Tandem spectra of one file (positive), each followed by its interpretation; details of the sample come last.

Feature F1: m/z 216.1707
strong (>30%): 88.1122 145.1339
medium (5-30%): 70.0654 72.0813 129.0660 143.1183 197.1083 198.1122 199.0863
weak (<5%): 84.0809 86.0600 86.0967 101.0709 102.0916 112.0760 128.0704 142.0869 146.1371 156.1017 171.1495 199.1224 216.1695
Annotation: Likely formula C10H21N3O2 ([M+H]+, ion C10H22N3O2+). Class: Carboxylic acids and derivatives. Eluted at 1.2 min.
Annotated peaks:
- 70.0654 = C4H8N+
- 72.0813 = C4H10N+
- 84.0809 = C5H10N+
- 86.0600 = C4H8NO+
- 86.0967 = C5H12N+
- 88.1122 = C5H14N+
- 112.0760 = C6H10NO+
- 129.0660 = C5H9N2O2+ loss of C5H13N
- 143.1183 = C7H15N2O+ loss of C3H7NO
- 145.1339 = C7H17N2O+ loss of C3H5NO
- 156.1017 = C8H14NO2+ loss of C2H8N2
- 171.1495 = C9H19N2O+ loss of CH3NO
- 216.1695 = C10H22N3O2+ precursor

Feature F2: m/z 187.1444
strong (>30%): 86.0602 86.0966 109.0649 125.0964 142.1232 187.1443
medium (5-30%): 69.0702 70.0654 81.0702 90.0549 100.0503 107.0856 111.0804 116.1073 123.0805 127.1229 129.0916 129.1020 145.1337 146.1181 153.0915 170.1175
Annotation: The ion is C9H19N2O2+. Eluted at 1.3 min.
Annotated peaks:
- 69.0702 = C5H9+
- 70.0654 = C4H8N+
- 81.0702 = C6H9+
- 86.0602 = C4H8NO+
- 86.0966 = C5H12N+
- 90.0549 = C3H8NO2+ loss of C6H11N
- 107.0856 = C8H11+ loss of CH8N2O2
- 109.0649 = C7H9O+ loss of C2H10N2O
- 111.0804 = C7H11O+ loss of C2H8N2O
- 116.1073 = C6H14NO+ loss of C3H5NO
- 123.0805 = C8H11O+ loss of CH8N2O
- 125.0964 = C8H13O+ loss of CH6N2O
- 127.1229 = C7H15N2+ loss of C2H4O2
- 129.0916 = C7H13O2+ loss of C2H6N2
- 129.1020 = C6H13N2O+ loss of C3H6O
- 142.1232 = C8H16NO+ loss of CH3NO
- 145.1337 = C7H17N2O+ loss of C2H2O
- 146.1181 = C7H16NO2+ loss of C2H3N
- 170.1175 = C9H16NO2+ loss of NH3
- 187.1443 = C9H19N2O2+ precursor

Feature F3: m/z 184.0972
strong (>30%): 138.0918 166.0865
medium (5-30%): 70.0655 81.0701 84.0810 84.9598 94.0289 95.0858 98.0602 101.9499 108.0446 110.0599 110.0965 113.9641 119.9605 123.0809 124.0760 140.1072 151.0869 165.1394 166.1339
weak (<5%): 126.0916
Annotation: Likely formula C9H13NO3 ([M+H]+, ion C9H14NO3+). Eluted at 1.7 min.
Annotated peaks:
- 70.0655 = C4H8N+
- 81.0701 = C6H9+
- 84.0810 = C5H10N+
- 94.0289 = C5H4NO+ loss of C4H10O2
- 95.0858 = C7H11+ loss of C2H3NO3
- 98.0602 = C5H8NO+ loss of C4H6O2
- 108.0446 = C6H6NO+ loss of C3H8O2
- 110.0599 = C6H8NO+ loss of C3H6O2
- 110.0965 = C7H12N+ loss of C2H2O3
- 123.0809 = C8H11O+ loss of CH3NO2
- 124.0760 = C7H10NO+ loss of C2H4O2
- 126.0916 = C7H12NO+ loss of C2H2O2
- 138.0918 = C8H12NO+ loss of CH2O2
- 140.1072 = C8H14NO+ loss of CO2
- 166.0865 = C9H12NO2+ loss of H2O

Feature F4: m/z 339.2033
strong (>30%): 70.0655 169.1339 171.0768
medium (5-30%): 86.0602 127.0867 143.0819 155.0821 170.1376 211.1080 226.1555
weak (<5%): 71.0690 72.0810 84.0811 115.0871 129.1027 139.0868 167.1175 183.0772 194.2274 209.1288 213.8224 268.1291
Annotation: Likely formula C16H26N4O4 ([M+H]+, ion C16H27N4O4+). Eluted at 1.9 min.
Annotated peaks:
- 70.0655 = C4H8N+
- 72.0810 = C4H10N+
- 84.0811 = C5H10N+
- 86.0602 = C4H8NO+
- 127.0867 = C6H11N2O+
- 143.0819 = C6H11N2O2+
- 155.0821 = C7H11N2O2+
- 169.1339 = C9H17N2O+
- 171.0768 = C7H11N2O3+
- 211.1080 = C10H15N2O3+
- 226.1555 = C11H20N3O2+

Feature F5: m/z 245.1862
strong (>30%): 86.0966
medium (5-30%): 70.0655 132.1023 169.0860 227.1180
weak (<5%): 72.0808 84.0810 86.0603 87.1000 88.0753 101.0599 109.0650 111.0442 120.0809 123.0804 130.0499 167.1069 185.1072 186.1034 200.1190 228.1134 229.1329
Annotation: Likely formula C12H24N2O3 ([M+H]+, ion C12H25N2O3+). Class: Carboxylic acids and derivatives. Eluted at 2.2 min.
Structure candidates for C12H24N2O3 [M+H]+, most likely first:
- Isoleucylisoleucine, CCC(C)C(N)C(=O)NC(C(=O)O)C(C)CC: 0.06
- Leucylleucine, CC(C)CC(N)C(=O)NC(CC(C)C)C(=O)O: 0.05
- H-Leu-Ile-OH, CCC(C)C(NC(=O)C(N)CC(C)C)C(=O)O: 0.05
- H-Ile-Leu-OH, CCC(C)C(N)C(=O)NC(CC(C)C)C(=O)O: 0.04
- none of these: 0.80
Annotated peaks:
- 70.0655 = C4H8N+
- 86.0966 = C5H12N+
- 109.0650 = C7H9O+
- 132.1023 = C6H14NO2+

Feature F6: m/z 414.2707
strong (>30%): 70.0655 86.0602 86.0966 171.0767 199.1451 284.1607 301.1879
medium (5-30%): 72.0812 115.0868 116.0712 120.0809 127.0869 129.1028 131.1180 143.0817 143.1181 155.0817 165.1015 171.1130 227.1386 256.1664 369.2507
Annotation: Likely formula C19H35N5O5 ([M+H]+, ion C19H36N5O5+). Eluted at 2.3 min.
Annotated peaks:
- 70.0655 = C4H8N+
- 72.0812 = C4H10N+
- 86.0602 = C4H8NO+
- 86.0966 = C5H12N+
- 115.0868 = C5H11N2O+
- 116.0712 = C5H10NO2+
- 120.0809 = C8H10N+
- 127.0869 = C6H11N2O+
- 129.1028 = C6H13N2O+
- 131.1180 = C6H15N2O+
- 143.0817 = C6H11N2O2+
- 143.1181 = C7H15N2O+
- 155.0817 = C7H11N2O2+
- 171.0767 = C7H11N2O3+
- 171.1130 = C8H15N2O2+
- 199.1451 = C10H19N2O2+
- 227.1386 = C11H19N2O3+
- 256.1664 = C12H22N3O3+
- 284.1607 = C13H22N3O4+
- 301.1879 = C13H25N4O4+
- 369.2507 = C18H33N4O4+ loss of CH3NO

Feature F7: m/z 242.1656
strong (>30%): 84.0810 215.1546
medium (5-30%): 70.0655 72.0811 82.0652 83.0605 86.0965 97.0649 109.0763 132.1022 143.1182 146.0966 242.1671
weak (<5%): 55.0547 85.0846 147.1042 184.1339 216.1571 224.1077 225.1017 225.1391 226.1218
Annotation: Best ion formula, uncertain: C15H20N3+. Eluted at 2.5 min.
Annotated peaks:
- 70.0655 = C4H8N+
- 72.0811 = C4H10N+
- 82.0652 = C5H8N+
- 83.0605 = C4H7N2+
- 84.0810 = C5H10N+
- 86.0965 = C5H12N+
- 109.0763 = C6H9N2+
- 146.0966 = C10H12N+ loss of C5H8N2
- 215.1546 = C14H19N2+ loss of HCN
- 242.1671 = C15H20N3+ precursor

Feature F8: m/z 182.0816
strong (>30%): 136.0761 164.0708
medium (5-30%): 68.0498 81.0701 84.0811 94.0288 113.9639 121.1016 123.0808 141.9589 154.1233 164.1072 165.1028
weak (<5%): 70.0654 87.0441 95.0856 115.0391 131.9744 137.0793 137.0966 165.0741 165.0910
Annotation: Likely formula C9H11NO3 ([M+H]+, ion C9H12NO3+). Eluted at 2.5 min.
Annotated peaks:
- 68.0498 = C4H6N+
- 81.0701 = C6H9+
- 84.0811 = C5H10N+ loss of C4H2O3
- 94.0288 = C5H4NO+ loss of C4H8O2
- 123.0808 = C8H11O+ loss of CHNO2
- 136.0761 = C8H10NO+ loss of CH2O2
- 164.0708 = C9H10NO2+ loss of H2O

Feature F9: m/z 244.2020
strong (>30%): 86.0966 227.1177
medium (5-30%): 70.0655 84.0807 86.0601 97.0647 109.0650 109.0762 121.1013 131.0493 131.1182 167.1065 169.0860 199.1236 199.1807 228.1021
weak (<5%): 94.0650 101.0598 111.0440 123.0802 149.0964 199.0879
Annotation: Likely formula C12H25N3O2 ([M+H]+, ion C12H26N3O2+). Class: Carboxylic acids and derivatives. Eluted at 2.6 min.
Annotated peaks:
- 70.0655 = C4H8N+
- 84.0807 = C5H10N+
- 86.0601 = C4H8NO+
- 86.0966 = C5H12N+
- 94.0650 = C6H8N+
- 97.0647 = C6H9O+
- 101.0598 = C5H9O2+
- 109.0650 = C7H9O+
- 109.0762 = C6H9N2+
- 111.0440 = C6H7O2+
- 121.1013 = C9H13+
- 123.0802 = C8H11O+
- 131.0493 = C9H7O+
- 131.1182 = C6H15N2O+
- 199.1807 = C11H23N2O+ loss of CH3NO

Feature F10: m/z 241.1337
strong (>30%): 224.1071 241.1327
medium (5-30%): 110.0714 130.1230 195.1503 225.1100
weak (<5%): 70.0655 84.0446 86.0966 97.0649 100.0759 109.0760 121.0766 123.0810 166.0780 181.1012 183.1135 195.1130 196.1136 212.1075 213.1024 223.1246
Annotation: The ion is C15H17N2O+. Eluted at 2.6 min.
Annotated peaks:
- 70.0655 = C4H8N+
- 109.0760 = C6H9N2+
- 224.1071 = C15H14NO+ loss of NH3
- 241.1327 = C15H17N2O+ precursor

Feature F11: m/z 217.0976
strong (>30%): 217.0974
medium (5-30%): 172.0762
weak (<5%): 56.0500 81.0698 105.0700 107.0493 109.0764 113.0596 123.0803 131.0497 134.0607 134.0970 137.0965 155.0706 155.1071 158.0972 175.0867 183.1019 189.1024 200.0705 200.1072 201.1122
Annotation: The ion is C12H13N2O2+. Eluted at 2.8 min.
Annotated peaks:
- 56.0500 = C3H6N+
- 81.0698 = C6H9+
- 105.0700 = C8H9+
- 107.0493 = C7H7O+
- 109.0764 = C6H9N2+
- 113.0596 = C6H9O2+
- 123.0803 = C8H11O+ loss of C4H2N2O
- 131.0497 = C9H7O+ loss of C3H6N2O
- 134.0607 = C8H8NO+ loss of C4H5NO
- 134.0970 = C9H12N+ loss of C3HNO2
- 158.0972 = C11H12N+ loss of CHNO2
- 172.0762 = C11H10NO+ loss of CH3NO
- 175.0867 = C10H11N2O+ loss of C2H2O
- 189.1024 = C11H13N2O+ loss of CO
- 200.0705 = C12H10NO2+ loss of NH3
- 217.0974 = C12H13N2O2+ precursor

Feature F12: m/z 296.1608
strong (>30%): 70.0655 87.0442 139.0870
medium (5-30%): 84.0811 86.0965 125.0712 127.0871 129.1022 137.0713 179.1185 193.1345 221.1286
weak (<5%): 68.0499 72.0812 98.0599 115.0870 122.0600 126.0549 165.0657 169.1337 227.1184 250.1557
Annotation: Likely formula C14H21N3O4 ([M+H]+, ion C14H22N3O4+). Eluted at 2.8 min.
Annotated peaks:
- 68.0499 = C4H6N+
- 70.0655 = C4H8N+
- 72.0812 = C4H10N+
- 84.0811 = C5H10N+
- 86.0965 = C5H12N+
- 87.0442 = C4H7O2+
- 98.0599 = C5H8NO+
- 122.0600 = C7H8NO+
- 125.0712 = C6H9N2O+
- 127.0871 = C6H11N2O+
- 129.1022 = C6H13N2O+
- 137.0713 = C7H9N2O+
- 139.0870 = C7H11N2O+
- 165.0657 = C8H9N2O2+
- 179.1185 = C10H15N2O+
- 193.1345 = C11H17N2O+
- 221.1286 = C12H17N2O2+ loss of C2H5NO2
- 250.1557 = C13H20N3O2+ loss of CH2O2

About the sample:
Organism: Homo sapiens
Acquired on: Q Exactive
Sample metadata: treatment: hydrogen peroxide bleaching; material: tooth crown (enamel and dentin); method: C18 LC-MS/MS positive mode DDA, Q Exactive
Project: phase 3 300 human teeth samples
Accession: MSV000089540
